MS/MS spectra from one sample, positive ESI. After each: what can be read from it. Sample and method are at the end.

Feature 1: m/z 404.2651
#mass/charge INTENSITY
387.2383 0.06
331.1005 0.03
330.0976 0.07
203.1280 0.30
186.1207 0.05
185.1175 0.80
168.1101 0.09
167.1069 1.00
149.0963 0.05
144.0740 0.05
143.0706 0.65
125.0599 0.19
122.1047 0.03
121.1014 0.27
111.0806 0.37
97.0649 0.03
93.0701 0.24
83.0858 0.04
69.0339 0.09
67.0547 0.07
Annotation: Level 2: 2-[5-[2-[2-[5-(2-hydroxypropyl)oxolan-2-yl]propanoyloxy]propyl]oxolan-2-yl]propanoic acid | C20H34O7 | [M+NH4]+ | CC(O)CC1CCC(C(C)C(=O)OC(C)CC2CCC(C(C)C(=O)O)O2)O1. Belongs to Carboxylic acids and derivatives. It comes off at 3.9 min.
Annotated peaks: 387.2383: C20H35O7+ (loss of NH3); 203.1280: C10H19O4+; 185.1175: C10H17O3+; 167.1069: C10H15O2+; 149.0963: C10H13O+; 143.0706: C7H11O3+ (piece *C1CCC(C(C)C(=O)O)O1); 125.0599: C7H9O2+; 121.1014: C9H13+; 111.0806: C7H11O+; 97.0649: C6H9O+; 93.0701: C7H9+; 83.0858: C6H11+

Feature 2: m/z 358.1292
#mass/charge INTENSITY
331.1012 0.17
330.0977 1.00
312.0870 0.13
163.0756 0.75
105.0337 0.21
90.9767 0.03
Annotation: Best ion formula, uncertain: C19H20NO6+. Confidence 0.74. It comes off at 3.9 min.
Annotated peaks: 330.0977: C17H16NO6+ (loss of C2H4); 312.0870: C17H14NO5+ (loss of C2H6O); 163.0756: C10H11O2+; 105.0337: C7H5O+

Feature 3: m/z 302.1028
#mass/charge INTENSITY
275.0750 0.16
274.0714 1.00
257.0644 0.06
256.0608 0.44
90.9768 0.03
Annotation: Best ion formula, uncertain: C16H16NO5+. Confidence 0.82. It comes off at 4.0 min.
Annotated peaks: 274.0714: C14H12NO5+ (loss of C2H4); 256.0608: C14H10NO4+ (loss of C2H6O)
Chance of each structure for C16H15NO5 [M+H]+: CCOC(=O)c1cn2c(cc1=O)-c1cc(O)c(O)cc1CC2 0.07; CCOC(=O)c1cn2c3c(cc(OC)cc3c1=O)C(=O)CC2 0.07; not listed 0.86

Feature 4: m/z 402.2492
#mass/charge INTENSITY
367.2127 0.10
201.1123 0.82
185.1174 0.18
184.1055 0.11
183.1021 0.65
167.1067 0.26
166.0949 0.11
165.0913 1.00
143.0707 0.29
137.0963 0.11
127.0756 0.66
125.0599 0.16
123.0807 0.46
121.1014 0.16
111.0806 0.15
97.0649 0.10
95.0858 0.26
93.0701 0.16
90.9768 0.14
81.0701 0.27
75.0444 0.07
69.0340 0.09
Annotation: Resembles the [M+NH4]+ spectrum of 2-[5-[2-[2-[5-(2-oxopropyl)oxolan-2-yl]propanoyloxy]butyl]oxolan-2-yl]propanoic acid (CCC(CC1CCC(C(C)C(=O)O)O1)OC(=O)C(C)C1CCC(CC(C)=O)O1, m/z 416.2643); the precursor differs by -CH2. Ion C20H36NO7+, neutral C20H32O7. Most simply one CH2 fewer (demethylated form or lower homolog), position undetermined. The formula is firmer than the structure. It comes off at 4.0 min.
Annotated peaks: 367.2127: C20H31O6+ (loss of H2O + NH3); 201.1123: C10H17O4+; 185.1174: C10H17O3+; 183.1021: C10H15O3+; 167.1067: C10H15O2+; 165.0913: C10H13O2+; 143.0707: C7H11O3+; 137.0963: C9H13O+; 127.0756: C7H11O2+; 125.0599: C7H9O2+; 123.0807: C8H11O+; 121.1014: C9H13+; 111.0806: C7H11O+; 97.0649: C6H9O+; 95.0858: C7H11+; 93.0701: C7H9+; 81.0701: C6H9+; 69.0340: C4H5O+

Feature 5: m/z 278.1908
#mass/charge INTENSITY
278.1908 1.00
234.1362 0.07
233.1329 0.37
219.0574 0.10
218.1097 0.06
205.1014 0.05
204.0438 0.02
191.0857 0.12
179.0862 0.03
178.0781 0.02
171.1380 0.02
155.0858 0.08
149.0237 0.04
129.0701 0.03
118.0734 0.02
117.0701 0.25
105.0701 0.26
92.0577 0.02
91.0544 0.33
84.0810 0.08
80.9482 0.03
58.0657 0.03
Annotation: The ion is C20H24N+. Likely class: Dibenzocycloheptenes. Confidence 1.00. It comes off at 4.0 min.
Annotated peaks: 278.1908: precursor; 233.1329: C18H17+ (loss of C2H7N); 218.1097: C17H14+•; 205.1014: C16H13+ (loss of C4H11N); 191.0857: C15H11+ (loss of C5H13N); 179.0862: C14H11+ (loss of C6H13N); 155.0858: C12H11+; 129.0701: C10H9+; 117.0701: C9H9+; 105.0701: C8H9+; 91.0544: C7H7+; 84.0810: C5H10N+; 58.0657: C3H8N+

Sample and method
MS platform: Q Exactive
Run type: pooled QC
Method: C18 positive mode DDA Q Exactive
Data set: Maternal Infant Mouse Antibiotics
Repository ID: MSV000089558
